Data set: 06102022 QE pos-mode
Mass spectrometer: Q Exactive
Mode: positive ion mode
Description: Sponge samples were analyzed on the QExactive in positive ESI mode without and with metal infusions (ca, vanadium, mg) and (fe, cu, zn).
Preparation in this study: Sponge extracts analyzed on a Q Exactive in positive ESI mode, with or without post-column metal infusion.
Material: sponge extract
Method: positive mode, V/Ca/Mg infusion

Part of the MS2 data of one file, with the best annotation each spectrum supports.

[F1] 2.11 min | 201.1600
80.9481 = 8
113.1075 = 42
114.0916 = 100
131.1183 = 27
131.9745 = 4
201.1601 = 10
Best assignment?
C10H21N2O2+; most likely C10H20N2O2 as [M+H]+. No structure assigned. Confidence 0.98.
Annotated peaks: m/z 113.1075 C6H13N2+; m/z 114.0916 C6H12NO+; m/z 131.1183 C6H15N2O+; m/z 201.1601 precursor

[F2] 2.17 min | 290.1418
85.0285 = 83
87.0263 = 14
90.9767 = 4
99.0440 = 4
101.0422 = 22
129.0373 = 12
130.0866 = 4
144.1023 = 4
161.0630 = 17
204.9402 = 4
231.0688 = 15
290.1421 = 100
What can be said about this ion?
Ion formula C13H24NO4S+; adduct and structure open. Confidence 1.00.
Annotated peaks: m/z 85.0285 C4H5O2+; m/z 87.0263 C4H7S+; m/z 99.0440 C5H7O2+; m/z 101.0422 C5H9S+; m/z 129.0373 C6H9OS+; m/z 130.0866 C6H12NO2+; m/z 144.1023 C7H14NO2+; m/z 161.0630 C7H13O2S+; m/z 231.0688 C10H15O4S+; m/z 290.1421 precursor

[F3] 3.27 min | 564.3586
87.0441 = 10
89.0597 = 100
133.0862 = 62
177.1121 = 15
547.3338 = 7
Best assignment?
C24H50O13, seen as [M+NH4]+. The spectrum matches dodecaethylene glycol, OCCOCCOCCOCCOCCOCCOCCOCCOCCOCCOCCOCCO (MSI level 2).
Annotated peaks: m/z 87.0441 C4H7O2+; m/z 89.0597 C4H9O2+ (piece *CCOCCO); m/z 133.0862 C6H13O3+ (piece *CCOCCOCCO); m/z 177.1121 C8H17O4+ (piece *CCOCCOCCOCCO); m/z 547.3338 C24H51O13+

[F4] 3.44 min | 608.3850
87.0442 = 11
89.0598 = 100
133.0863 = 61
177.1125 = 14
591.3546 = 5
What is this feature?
Formula C26H54O14, ion [M+NH4]+. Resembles HO-PEG13-OH (OCCOCCOCCOCCOCCOCCOCCOCCOCCOCCOCCOCCOCCO) but not peak for peak; possibly an isomer.
Annotated peaks: m/z 87.0442 C4H7O2+; m/z 89.0598 C4H9O2+; m/z 133.0863 C6H13O3+; m/z 177.1125 C8H17O4+

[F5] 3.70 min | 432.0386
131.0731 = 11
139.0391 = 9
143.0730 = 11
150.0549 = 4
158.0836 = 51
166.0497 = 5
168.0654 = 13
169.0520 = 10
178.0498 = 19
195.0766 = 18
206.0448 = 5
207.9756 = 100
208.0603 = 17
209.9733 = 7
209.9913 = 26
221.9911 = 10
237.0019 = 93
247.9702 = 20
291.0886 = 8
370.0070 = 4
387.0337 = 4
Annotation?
Not annotated.

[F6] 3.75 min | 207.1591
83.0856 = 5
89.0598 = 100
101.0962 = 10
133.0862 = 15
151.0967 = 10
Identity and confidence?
Ion formula C10H23O4+; adduct and structure open. Confidence 1.00.
Annotated peaks: m/z 83.0856 C6H11+; m/z 89.0598 C4H9O2+; m/z 101.0962 C6H13O+; m/z 133.0862 C6H13O3+; m/z 151.0967 C6H15O4+

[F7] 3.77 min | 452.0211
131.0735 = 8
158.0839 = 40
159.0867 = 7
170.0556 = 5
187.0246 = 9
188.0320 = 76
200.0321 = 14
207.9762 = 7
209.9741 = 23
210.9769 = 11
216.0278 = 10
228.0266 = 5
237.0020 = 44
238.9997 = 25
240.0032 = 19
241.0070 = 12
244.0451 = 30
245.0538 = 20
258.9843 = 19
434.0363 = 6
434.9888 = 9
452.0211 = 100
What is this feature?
C19H16BrN3NaO4+; most likely C19H16BrN3O4 as [M+Na]+. No structure assigned. This ion alone may not settle the call. Confidence 0.90.
Annotated peaks: m/z 131.0735 C9H9N+•; m/z 158.0839 C10H10N2+•; m/z 170.0556 C6H8N3O3+; m/z 187.0246 C8H6NNaO3+•; m/z 188.0320 C8H7NNaO3+; m/z 200.0321 C9H7NNaO3+; m/z 207.9762 C9H7BrN+; m/z 216.0278 C9H7NNaO4+; m/z 228.0266 C10H7NNaO4+; m/z 237.0020 C10H10BrN2+; m/z 240.0032 C10H11BrNO+; m/z 245.0538 C10H10N2NaO4+; m/z 258.9843 C10H9BrN2Na+; m/z 452.0211 precursor

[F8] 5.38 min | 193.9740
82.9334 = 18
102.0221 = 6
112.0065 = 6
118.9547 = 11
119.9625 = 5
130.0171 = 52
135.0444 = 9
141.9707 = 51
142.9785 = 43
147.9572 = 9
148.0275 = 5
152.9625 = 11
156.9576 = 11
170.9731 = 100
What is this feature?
Not annotated.

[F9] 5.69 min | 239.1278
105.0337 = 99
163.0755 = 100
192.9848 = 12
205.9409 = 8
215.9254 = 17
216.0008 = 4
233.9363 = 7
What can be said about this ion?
C13H19O4+; most likely C13H18O4 as [M+H]+. No structure assigned. Confidence 0.95.
Annotated peaks: m/z 105.0337 C7H5O+; m/z 163.0755 C10H11O2+

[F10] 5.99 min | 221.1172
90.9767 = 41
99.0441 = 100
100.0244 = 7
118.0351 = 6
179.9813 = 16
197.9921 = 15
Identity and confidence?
C13H17O3+; most likely C13H16O3 as [M+H]+. No structure assigned. Confidence 0.99.
Annotated peaks: m/z 99.0441 C5H7O2+

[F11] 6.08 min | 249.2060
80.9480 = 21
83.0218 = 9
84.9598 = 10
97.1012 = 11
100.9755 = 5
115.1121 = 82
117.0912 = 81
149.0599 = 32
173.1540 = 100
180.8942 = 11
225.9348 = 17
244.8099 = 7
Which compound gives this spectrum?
C13H29O4+; most likely C13H28O4 as [M+H]+. No structure assigned. Confidence 0.96.
Possible structures for C13H28O4 [M+H]+ (probability): Tri(propylene glycol) butyl ether, CCCCOCC(C)OCC(C)OCC(C)O 30%; 2-[2-(2-butoxypropoxy)propoxy]propan-1-ol, CCCCOC(C)COC(C)COC(C)CO 8%; 1-[1-(2-butoxypropoxy)propan-2-yloxy]propan-2-ol, CCCCOC(C)COCC(C)OCC(C)O 4%; something else 58%
Annotated peaks: m/z 97.1012 C7H13+; m/z 115.1121 C7H15O+; m/z 117.0912 C6H13O2+; m/z 173.1540 C10H21O2+

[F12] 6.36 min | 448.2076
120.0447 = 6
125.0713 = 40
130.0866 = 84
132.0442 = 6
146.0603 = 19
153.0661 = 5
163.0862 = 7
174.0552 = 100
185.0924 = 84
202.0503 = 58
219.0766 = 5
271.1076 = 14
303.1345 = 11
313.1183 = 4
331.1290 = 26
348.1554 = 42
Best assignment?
C22H30N3O7+; most likely C22H29N3O7 as [M+H]+. No structure assigned. Confidence 0.99.
Possible structures for C22H29N3O7 [M+H]+ (probability): COC(=O)C1CCCN1C(=O)C(CC(=O)c1ccccc1NC=O)NC(=O)OC(C)(C)C (in silico) 10%; something else 90%
Annotated peaks: m/z 120.0447 C7H6NO+; m/z 125.0713 C6H9N2O+; m/z 130.0866 C6H12NO2+; m/z 132.0442 C8H6NO+; m/z 146.0603 C9H8NO+; m/z 153.0661 C7H9N2O2+; m/z 163.0862 C9H11N2O+; m/z 174.0552 C10H8NO2+; m/z 185.0924 C8H13N2O3+; m/z 202.0503 C11H8NO3+; m/z 219.0766 C11H11N2O3+; m/z 271.1076 C15H15N2O3+; m/z 303.1345 C16H19N2O4+; m/z 313.1183 C17H17N2O4+; m/z 331.1290 C17H19N2O5+; m/z 348.1554 C17H22N3O5+

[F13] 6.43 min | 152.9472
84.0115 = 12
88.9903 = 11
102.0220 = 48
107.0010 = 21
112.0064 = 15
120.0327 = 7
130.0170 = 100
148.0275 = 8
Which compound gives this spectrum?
No annotation.

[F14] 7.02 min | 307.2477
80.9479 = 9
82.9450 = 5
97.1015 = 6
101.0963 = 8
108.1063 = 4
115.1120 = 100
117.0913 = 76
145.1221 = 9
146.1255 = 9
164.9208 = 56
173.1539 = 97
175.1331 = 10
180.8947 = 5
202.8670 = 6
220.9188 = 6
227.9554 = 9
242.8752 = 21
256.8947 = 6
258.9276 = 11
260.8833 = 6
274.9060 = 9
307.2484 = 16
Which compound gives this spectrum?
C16H35O5+; most likely C16H34O5 as [M+H]+. No structure assigned. Confidence 0.97.
Possible structures for C16H34O5 [M+H]+ (probability): 3-[3-[3-(3-butoxypropoxy)propoxy]propoxy]propan-1-ol, CCCCOCCCOCCCOCCCOCCCO 45%; 2-[2-[2-(2-butoxypropoxy)propoxy]propoxy]propan-1-ol, CCCCOC(C)COC(C)COC(C)COC(C)CO 12%; CCCCOCC(C)OCC(C)OCC(C)OCC(C)O 4%; something else 39%
Annotated peaks: m/z 97.1015 C7H13+; m/z 101.0963 C6H13O+; m/z 115.1120 C7H15O+; m/z 117.0913 C6H13O2+; m/z 145.1221 C8H17O2+; m/z 173.1539 C10H21O2+; m/z 175.1331 C9H19O3+; m/z 307.2484 precursor

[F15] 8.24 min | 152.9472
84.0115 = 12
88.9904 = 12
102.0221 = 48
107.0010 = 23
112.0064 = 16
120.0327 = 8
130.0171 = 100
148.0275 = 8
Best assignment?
No confident match or formula.

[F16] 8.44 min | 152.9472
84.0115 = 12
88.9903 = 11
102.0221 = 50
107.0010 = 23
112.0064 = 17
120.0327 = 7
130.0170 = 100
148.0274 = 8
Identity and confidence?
Unknown.

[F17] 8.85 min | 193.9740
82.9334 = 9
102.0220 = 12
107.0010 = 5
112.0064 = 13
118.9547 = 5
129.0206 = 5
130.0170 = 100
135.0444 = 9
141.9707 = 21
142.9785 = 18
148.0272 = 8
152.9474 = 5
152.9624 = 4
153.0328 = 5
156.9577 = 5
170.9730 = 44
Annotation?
No confident match or formula.

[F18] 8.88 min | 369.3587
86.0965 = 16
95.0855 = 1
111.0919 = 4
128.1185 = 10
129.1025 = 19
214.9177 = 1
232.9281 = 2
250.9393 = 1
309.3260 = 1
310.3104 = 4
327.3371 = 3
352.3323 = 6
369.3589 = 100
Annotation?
C21H45N4O+; most likely C21H44N4O as [M+H]+. No structure assigned. Confidence 0.98.
Possible structures for C21H44N4O [M+H]+ (probability): CCCCCCCCCCCCCCC(=O)NCCCCCN=C(N)N (in silico) 20%; something else 80%
Annotated peaks: m/z 86.0965 C5H12N+; m/z 95.0855 C7H11+; m/z 111.0919 C6H11N2+; m/z 128.1185 C6H14N3+; m/z 129.1025 C6H13N2O+; m/z 309.3260 C20H41N2+; m/z 310.3104 C20H40NO+; m/z 327.3371 C20H43N2O+; m/z 352.3323 C21H42N3O+; m/z 369.3589 precursor

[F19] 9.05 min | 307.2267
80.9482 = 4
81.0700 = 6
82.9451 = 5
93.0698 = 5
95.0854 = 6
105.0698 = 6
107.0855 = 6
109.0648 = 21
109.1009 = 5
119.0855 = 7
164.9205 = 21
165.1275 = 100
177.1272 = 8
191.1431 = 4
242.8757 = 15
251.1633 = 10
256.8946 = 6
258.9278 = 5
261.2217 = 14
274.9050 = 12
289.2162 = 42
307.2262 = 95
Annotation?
Ion formula C19H31O3+; adduct and structure open. Confidence 1.00.
Annotated peaks: m/z 81.0700 C6H9+; m/z 93.0698 C7H9+; m/z 95.0854 C7H11+; m/z 105.0698 C8H9+; m/z 107.0855 C8H11+; m/z 109.0648 C7H9O+; m/z 109.1009 C8H13+; m/z 119.0855 C9H11+; m/z 165.1275 C11H17O+; m/z 177.1272 C12H17O+; m/z 191.1431 C13H19O+; m/z 261.2217 C18H29O+; m/z 289.2162 C19H29O2+; m/z 307.2262 precursor

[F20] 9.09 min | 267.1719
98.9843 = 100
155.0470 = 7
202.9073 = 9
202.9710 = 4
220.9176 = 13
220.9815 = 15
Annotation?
C12H28O4P+; most likely C12H27O4P as [M+H]+. No structure assigned. Class: Organic phosphoric acids and derivatives. Confidence 1.00.
Possible structures for C12H27O4P [M+H]+ (probability): Tributyl phosphate, CCCCOP(=O)(OCCCC)OCCCC 36%; Triisobutyl phosphate, CC(C)COP(=O)(OCC(C)C)OCC(C)C 4%; something else 60%
Annotated peaks: m/z 98.9843 H4O4P+; m/z 155.0470 C4H12O4P+

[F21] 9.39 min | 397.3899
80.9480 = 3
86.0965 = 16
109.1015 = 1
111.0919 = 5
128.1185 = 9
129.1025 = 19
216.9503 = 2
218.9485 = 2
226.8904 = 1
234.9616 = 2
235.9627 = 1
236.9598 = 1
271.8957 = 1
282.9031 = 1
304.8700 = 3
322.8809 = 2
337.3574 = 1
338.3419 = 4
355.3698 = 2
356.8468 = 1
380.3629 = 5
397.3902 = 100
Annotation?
C23H49N4O+; most likely C23H48N4O as [M+H]+. No structure assigned. Class: Fatty Acyls. Confidence 0.94.
Possible structures for C23H48N4O [M+H]+ (probability): CCCCCCCCCCCCCCCCC(=O)NCCCCCN=C(N)N (in silico) 19%; something else 81%
Annotated peaks: m/z 86.0965 C5H12N+; m/z 109.1015 C8H13+; m/z 111.0919 C6H11N2+; m/z 128.1185 C6H14N3+; m/z 129.1025 C6H13N2O+; m/z 337.3574 C22H45N2+; m/z 338.3419 C22H44NO+; m/z 355.3698 C22H47N2O+; m/z 380.3629 C23H46N3O+; m/z 397.3902 precursor

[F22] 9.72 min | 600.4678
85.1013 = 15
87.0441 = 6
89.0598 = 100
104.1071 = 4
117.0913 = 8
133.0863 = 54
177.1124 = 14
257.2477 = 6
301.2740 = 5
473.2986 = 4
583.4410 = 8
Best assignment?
C30H66NO10+; most likely C30H62O10 as [M+NH4]+. No structure assigned. Confidence 0.96.
Possible structures for C30H62O10 [M+NH4]+ (probability): CCCCCCCCCCOCC(C)OCC(C)OCCOCCOCCOCCOCCOCCOCCO 51%; Polidocanol, CCCCCCCCCCCCOCCOCCOCCOCCOCCOCCOCCOCCOCCO 3%; something else 46%
Annotated peaks: m/z 85.1013 C6H13+; m/z 87.0441 C4H7O2+; m/z 89.0598 C4H9O2+; m/z 117.0913 C6H13O2+; m/z 133.0863 C6H13O3+; m/z 177.1124 C8H17O4+; m/z 257.2477 C16H33O2+; m/z 301.2740 C18H37O3+; m/z 583.4410 C30H63O10+

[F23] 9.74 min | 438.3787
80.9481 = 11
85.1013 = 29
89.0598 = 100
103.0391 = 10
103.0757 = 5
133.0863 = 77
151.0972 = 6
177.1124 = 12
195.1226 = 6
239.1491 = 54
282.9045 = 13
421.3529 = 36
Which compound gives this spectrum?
C23H52NO6+; most likely C23H48O6 as [M+NH4]+. No structure assigned. Confidence 0.97.
Possible structures for C23H48O6 [M+NH4]+ (probability): 2-[2-[2-[2-(2-tridecoxyethoxy)ethoxy]ethoxy]ethoxy]ethanol, CCCCCCCCCCCCCOCCOCCOCCOCCOCCO 30%; something else 70%
Annotated peaks: m/z 85.1013 C6H13+; m/z 103.0391 C4H7O3+; m/z 103.0757 C5H11O2+; m/z 151.0972 C6H15O4+; m/z 195.1226 C8H19O5+; m/z 239.1491 C10H23O6+; m/z 421.3529 C23H49O6+

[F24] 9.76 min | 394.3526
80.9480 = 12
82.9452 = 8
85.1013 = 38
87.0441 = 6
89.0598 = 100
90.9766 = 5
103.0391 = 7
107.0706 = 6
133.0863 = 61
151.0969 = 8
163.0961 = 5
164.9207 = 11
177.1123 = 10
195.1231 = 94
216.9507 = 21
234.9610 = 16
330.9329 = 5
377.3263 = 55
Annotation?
C21H48NO5+; most likely C21H44O5 as [M+NH4]+. No structure assigned. Confidence 0.97.
Possible structures for C21H44O5 [M+NH4]+ (probability): 2-[2-[2-(2-tridecoxyethoxy)ethoxy]ethoxy]ethanol, CCCCCCCCCCCCCOCCOCCOCCOCCO 39%; 2-[2-[2-[2-(11-methyldodecoxy)ethoxy]ethoxy]ethoxy]ethanol, CC(C)CCCCCCCCCCOCCOCCOCCOCCO 11%; CCCCCCCCCC(C)CCOCCOCCOCCOCCO (in silico) 3%; something else 47%
Annotated peaks: m/z 85.1013 C6H13+; m/z 87.0441 C4H7O2+; m/z 103.0391 C4H7O3+; m/z 107.0706 C4H11O3+; m/z 151.0969 C6H15O4+; m/z 163.0961 C7H15O4+; m/z 195.1231 C8H19O5+; m/z 377.3263 C21H45O5+

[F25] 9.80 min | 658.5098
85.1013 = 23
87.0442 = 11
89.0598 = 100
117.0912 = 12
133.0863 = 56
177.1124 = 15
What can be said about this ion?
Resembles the [M+NH4]+ spectrum of Polidocanol (CCCCCCCCCCCCOCCOCCOCCOCCOCCOCCOCCOCCOCCO, m/z 600.4681); the precursor differs by +C3H6O. That gives C33H68O11 ([M+NH4]+). The scaffold is a hypothesis.
Annotated peaks: m/z 85.1013 C6H13+; m/z 87.0442 C4H7O2+; m/z 89.0598 C4H9O2+; m/z 117.0912 C6H13O2+; m/z 133.0863 C6H13O3+; m/z 177.1124 C8H17O4+
